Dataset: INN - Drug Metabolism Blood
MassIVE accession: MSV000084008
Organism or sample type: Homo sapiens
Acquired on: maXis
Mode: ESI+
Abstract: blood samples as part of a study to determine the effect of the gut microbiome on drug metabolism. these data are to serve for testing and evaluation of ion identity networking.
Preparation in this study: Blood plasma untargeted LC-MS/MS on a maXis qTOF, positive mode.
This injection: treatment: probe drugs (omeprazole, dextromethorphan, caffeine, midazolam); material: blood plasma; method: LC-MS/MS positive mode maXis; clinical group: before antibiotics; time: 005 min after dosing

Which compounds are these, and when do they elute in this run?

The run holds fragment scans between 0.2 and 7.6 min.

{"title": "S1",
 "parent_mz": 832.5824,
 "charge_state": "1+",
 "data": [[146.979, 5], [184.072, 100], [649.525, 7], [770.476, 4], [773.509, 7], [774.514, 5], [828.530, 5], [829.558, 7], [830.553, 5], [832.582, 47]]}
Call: Ion formula C46H84NNaO8P+; adduct and structure open. Class: Glycerophospholipids. This ion alone may not settle the call. Retention time: 6.0 min.

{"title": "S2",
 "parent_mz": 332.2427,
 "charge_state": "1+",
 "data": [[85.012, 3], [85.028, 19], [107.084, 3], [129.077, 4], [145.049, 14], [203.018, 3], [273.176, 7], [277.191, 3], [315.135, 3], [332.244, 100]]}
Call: [M+H]+ of CAR 10:0;O, C17H33NO5 (rule-based lipid annotation). Retention time: 3.1 min.

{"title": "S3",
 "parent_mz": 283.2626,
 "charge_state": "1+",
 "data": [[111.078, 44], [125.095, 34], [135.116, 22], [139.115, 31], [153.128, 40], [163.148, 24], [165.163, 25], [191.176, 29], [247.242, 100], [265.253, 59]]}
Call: Main product ions: 265.253 C18H33O+, 247.242 C18H31+, 165.163 C12H21+, 153.128 C10H17O+, 135.116 C10H15+, 125.095 C8H13O+. Ion formula C18H35O2+; adduct and structure open. Retention time: 4.7 min.

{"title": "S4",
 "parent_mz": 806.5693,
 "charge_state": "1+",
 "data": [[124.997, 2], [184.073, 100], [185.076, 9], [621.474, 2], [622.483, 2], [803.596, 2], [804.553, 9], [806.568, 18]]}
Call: phosphatidylcholine; PC 38:6; C46H80NO8P; [M+H]+. Retention time: 7.4 min.

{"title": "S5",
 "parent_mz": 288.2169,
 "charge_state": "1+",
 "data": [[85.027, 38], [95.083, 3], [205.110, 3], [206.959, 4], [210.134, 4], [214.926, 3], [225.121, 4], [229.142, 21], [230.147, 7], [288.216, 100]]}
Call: Fragments: 229.142 C12H21O4+, 85.027 C4H5O2+. Ion formula C15H30NO4+; adduct and structure open. Class: Fatty Acyls. Retention time: 3.1 min.

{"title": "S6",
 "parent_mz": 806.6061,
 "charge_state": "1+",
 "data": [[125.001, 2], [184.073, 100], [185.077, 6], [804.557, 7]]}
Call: Ion formula C47H85NO7P+; adduct and structure open. Class: Glycerophospholipids. Retention time: 6.5 min.

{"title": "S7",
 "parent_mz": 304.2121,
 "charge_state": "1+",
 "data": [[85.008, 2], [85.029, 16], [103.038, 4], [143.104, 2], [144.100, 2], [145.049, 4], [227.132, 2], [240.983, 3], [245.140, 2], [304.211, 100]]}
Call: Main product ions: 245.140 C12H21O5+, 145.049 C6H9O4+, 144.100 C7H14NO2+, 103.038 C4H7O3+, 85.029 C4H5O2+. acylcarnitine; CAR 8:0;O; C15H29NO5; [M+H]+. Only the carbons, unsaturation and extra oxygens of the chain are known. Retention time: 2.6 min.

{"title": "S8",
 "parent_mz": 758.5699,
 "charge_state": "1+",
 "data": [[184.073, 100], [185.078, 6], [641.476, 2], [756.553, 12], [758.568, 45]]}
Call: phosphatidylcholine; PC 34:2; C42H80NO8P; [M+H]+. Retention time: 6.0 min.

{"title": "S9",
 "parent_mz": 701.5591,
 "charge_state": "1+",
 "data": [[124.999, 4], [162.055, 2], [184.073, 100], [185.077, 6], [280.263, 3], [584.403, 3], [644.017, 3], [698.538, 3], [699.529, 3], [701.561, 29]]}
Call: [M+H]+ of SM 34:2;O2, C39H77N2O6P (rule-based lipid annotation). Retention time: 5.0 min.

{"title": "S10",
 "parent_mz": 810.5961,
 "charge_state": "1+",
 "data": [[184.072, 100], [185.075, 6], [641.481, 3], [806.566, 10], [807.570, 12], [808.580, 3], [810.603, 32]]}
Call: Ion C46H85NO8P+, likely [M+H]+ of C46H84NO8P; structure open. Class: Glycerophospholipids. Retention time: 5.9 min.

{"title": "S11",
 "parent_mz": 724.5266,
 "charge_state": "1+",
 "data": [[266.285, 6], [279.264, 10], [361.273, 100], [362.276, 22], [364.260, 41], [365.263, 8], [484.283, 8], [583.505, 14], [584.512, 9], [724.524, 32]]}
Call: Fragment formulas: 584.512 C35H71NO3P+, 484.283 C25H43NO6P+, 361.273 C23H37O3+, 266.285 C18H36N+. Ion formula C41H75NO7P+; adduct and structure open. Class: Glycerophospholipids. Retention time: 5.8 min.

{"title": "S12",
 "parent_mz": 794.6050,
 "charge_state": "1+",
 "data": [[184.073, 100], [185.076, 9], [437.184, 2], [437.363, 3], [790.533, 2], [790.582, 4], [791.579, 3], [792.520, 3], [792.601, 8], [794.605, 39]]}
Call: [M+H]+ of PC O-38:5, C46H84NO7P (rule-based lipid annotation). Retention time: 5.6 min.

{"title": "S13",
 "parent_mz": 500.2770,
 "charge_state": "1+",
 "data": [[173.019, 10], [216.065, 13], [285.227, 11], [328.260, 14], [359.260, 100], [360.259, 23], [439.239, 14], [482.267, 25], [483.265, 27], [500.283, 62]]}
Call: Fragments: 482.267 C25H41NO6P+, 359.260 C23H35O3+. Level 3: LPE 20:5 | C25H42NO7P | [M+H]+. Retention time: 4.1 min.

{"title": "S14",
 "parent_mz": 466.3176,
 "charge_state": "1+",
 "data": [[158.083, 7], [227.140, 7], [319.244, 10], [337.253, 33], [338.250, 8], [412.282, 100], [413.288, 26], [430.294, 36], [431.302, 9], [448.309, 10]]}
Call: Neutral losses: H2O (water) to 448.309, H4O2 (two waters) to 430.294. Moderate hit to glycocholic acid, CC12CCC(O)CC1CC(O)C1C2CC(O)C2(C)C(C(C)CCC(=O)NCC(=O)O)CCC12; C26H43NO6 as [M+H]+. The formula is firmer than the structure. Belongs to Steroids and steroid derivatives. Retention time: 3.4 min.

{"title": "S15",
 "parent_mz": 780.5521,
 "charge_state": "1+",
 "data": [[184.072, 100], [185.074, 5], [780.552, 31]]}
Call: Fragments are those of a phosphatidylcholine. Mass fits PC 36:5, C44H78NO8P, as [M+H]+. Retention time: 5.8 min.

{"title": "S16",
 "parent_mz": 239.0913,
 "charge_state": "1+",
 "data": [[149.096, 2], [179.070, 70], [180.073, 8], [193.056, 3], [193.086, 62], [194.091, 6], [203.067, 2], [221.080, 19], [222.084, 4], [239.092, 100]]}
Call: Peaks explained: 193.086 C11H13O3+, 179.070 C10H11O3+. Ion C12H15O5+, likely [M+H]+ of C12H14O5; structure open. Retention time: 2.7 min.
Ranked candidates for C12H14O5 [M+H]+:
- 3-carboxy-4-methyl-5-propylene-2-furanpropanoic acid, CC=Cc1oc(CCC(=O)O)c(C(=O)O)c1C (0.35)
- 3,4-dimethyl-5-carboxyethyl-2-furanacrylic acid, Cc1c(C=CC(=O)O)oc(CCC(=O)O)c1C (0.14)
- CC1=CC(=O)C(CC(=O)O)(CC(=O)O)C(C)=C1 (0.04)
- CC1=CC=C(C)C(CC(=O)O)(CC(=O)O)C1=O (0.03)
- something else (0.44)

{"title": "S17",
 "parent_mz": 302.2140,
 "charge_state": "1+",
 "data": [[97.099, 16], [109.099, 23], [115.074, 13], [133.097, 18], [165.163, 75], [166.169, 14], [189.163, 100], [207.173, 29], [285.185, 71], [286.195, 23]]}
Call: Fragments: 207.173 C14H23O+, 189.163 C14H21+, 165.163 C12H21+. Ion formula C16H32NO2S+; adduct and structure open. Retention time: 3.7 min.

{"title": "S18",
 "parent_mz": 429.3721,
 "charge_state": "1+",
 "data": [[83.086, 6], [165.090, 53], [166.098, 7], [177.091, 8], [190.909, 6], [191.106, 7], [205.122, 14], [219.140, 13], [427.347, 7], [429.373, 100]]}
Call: Fragment formulas: 219.140 C14H19O2+, 205.122 C13H17O2+, 165.090 C10H13O2+. Ion formula C29H49O2+; adduct and structure open. Retention time: 6.5 min.

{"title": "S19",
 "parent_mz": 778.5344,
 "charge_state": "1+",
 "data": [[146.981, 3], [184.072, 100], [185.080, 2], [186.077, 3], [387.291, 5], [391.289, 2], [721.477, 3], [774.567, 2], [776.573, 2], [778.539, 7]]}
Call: Main product ions: 387.291 C25H39O3+, 184.072 C5H15NO4P+. Lipid PC 36:6 (C44H76NO8P, [M+H]+); chains and positions are not fixed. Retention time: 6.1 min.

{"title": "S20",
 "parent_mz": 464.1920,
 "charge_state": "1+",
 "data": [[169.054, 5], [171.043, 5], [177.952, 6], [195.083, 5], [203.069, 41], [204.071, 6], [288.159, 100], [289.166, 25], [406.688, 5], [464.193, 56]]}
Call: Peaks explained: 289.166 C14H25O6+, 288.159 C17H22NO3+, 203.069 C12H11O3+, 171.043 C11H7O2+. Ion C23H30NO9+, likely [M+H]+ of C23H29NO9; structure open. Class: Organooxygen compounds. Retention time: 3.0 min.
Ranked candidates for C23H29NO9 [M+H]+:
- COc1cc(C=CC=CC(=O)N2CCCCC2)ccc1OC1OC(C(=O)O)C(O)C(O)C1O (in silico) (0.20)
- something else (0.80)

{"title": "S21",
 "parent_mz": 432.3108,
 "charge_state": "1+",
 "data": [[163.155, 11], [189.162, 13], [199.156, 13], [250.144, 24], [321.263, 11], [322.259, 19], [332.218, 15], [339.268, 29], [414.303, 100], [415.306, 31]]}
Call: Main product ions: 414.303 C26H40NO3+, 339.268 C24H35O+, 250.144 C14H20NO3+. Ion formula C26H42NO4+; adduct and structure open. Retention time: 3.7 min.

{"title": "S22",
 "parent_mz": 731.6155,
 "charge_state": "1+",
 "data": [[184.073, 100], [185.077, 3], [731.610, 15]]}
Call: Ion formula C41H84N2O6P+; adduct and structure open. Class: Sphingolipids. Retention time: 6.0 min.

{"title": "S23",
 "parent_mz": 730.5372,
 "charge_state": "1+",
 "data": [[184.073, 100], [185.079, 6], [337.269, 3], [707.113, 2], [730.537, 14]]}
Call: Fragments are those of a phosphatidylcholine. Mass fits PC 32:2, C40H76NO8P, as [M+H]+. Retention time: 5.8 min.

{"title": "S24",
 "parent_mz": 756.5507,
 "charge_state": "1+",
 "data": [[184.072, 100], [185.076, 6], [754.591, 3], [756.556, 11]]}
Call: phosphatidylcholine; PC 34:3; C42H78NO8P; [M+H]+. Retention time: 6.0 min.

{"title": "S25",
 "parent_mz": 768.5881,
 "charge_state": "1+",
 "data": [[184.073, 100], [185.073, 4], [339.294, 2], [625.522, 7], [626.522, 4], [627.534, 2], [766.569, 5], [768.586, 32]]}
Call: Lipid: PC O-36:4 (C44H82NO7P, [M+H]+). Retention time: 5.6 min.

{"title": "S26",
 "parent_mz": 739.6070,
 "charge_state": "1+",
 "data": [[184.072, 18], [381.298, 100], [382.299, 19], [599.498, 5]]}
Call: Ion formula C42H84NaO8+; adduct and structure open. Retention time: 5.6 min.

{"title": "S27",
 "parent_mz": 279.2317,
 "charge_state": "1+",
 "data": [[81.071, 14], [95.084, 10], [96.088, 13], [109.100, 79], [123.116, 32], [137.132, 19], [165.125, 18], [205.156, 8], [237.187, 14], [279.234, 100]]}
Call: Main product ions: 237.187 C15H25O2+, 137.132 C10H17+, 123.116 C9H15+, 109.100 C8H13+, 95.084 C7H11+, 81.071 C6H9+. Ion formula C18H31O2+; adduct and structure open. Class: Fatty Acyls. Retention time: 5.0 min.

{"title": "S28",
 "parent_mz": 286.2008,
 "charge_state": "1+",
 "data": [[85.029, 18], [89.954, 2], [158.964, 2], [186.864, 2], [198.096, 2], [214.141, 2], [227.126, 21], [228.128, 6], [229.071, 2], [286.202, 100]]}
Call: Fragments: 227.126 C12H19O4+, 85.029 C4H5O2+. Ion formula C15H28NO4+; adduct and structure open. Class: Fatty Acyls. Retention time: 2.9 min.

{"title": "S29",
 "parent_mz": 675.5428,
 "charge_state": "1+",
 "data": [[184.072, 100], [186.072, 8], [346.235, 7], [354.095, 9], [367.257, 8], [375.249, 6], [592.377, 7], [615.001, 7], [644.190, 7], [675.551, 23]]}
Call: Lipid: SM 32:1;O2 (C37H75N2O6P, [M+H]+). Sum composition; the individual chains are not resolved. Retention time: 4.8 min.

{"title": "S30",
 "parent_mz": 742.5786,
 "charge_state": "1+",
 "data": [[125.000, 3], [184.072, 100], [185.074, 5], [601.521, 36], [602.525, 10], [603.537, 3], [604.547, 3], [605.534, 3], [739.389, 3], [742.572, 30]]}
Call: Fragment formulas: 601.521 C39H69O4+, 184.072 C5H15NO4P+. [M+H]+ of PC O-34:3, C42H80NO7P (rule-based lipid annotation). Retention time: 5.8 min.

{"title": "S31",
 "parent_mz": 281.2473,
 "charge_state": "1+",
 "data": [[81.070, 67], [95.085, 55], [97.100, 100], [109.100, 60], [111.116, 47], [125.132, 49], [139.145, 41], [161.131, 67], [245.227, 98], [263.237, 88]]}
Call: Main product ions: 245.227 C18H29+, 97.100 C7H13+. Ion formula C18H33O2+; adduct and structure open. Class: Fatty Acyls. Retention time: 5.2 min.

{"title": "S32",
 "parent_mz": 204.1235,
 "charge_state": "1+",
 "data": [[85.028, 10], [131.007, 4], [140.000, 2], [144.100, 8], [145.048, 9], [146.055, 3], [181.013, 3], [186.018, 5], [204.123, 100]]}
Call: Assigned ions: 145.048 C6H9O4+, 144.100 C7H14NO2+, 85.028 C4H5O2+. Ion formula C9H18NO4+; adduct and structure open. Retention time: 0.3 min.

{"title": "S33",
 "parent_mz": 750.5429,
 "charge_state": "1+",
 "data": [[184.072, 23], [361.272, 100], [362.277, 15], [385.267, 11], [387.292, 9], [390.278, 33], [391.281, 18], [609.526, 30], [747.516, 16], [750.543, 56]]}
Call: Fragments: 361.272 C23H37O3+, 184.072 C5H15NO4P+. Ion formula C43H77NO7P+; adduct and structure open. Class: Glycerophospholipids. Retention time: 5.8 min.

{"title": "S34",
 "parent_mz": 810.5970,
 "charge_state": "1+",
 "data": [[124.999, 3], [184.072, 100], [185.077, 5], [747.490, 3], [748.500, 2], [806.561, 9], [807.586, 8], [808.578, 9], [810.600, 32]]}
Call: Fragments are those of a phosphatidylcholine. Mass fits PC 38:4, C46H84NO8P, as [M+H]+. Retention time: 5.6 min.

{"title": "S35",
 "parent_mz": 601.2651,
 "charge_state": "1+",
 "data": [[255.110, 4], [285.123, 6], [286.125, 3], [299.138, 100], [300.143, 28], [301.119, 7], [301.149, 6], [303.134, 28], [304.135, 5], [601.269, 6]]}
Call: Assigned ions: 303.134 C16H19N2O4+, 285.123 C16H17N2O3+. Ion formula C33H37N4O7+; adduct and structure open. Class: Tetrapyrroles and derivatives. Retention time: 3.6 min.

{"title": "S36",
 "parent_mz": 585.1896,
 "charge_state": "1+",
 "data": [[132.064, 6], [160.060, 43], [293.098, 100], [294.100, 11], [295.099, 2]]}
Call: Main product ions: 293.098 C10H17N2O8+, 160.060 C6H10NO4+. Ion formula C20H33N4O16+; adduct and structure open. Class: Carboxylic acids and derivatives. Retention time: 0.3 min.
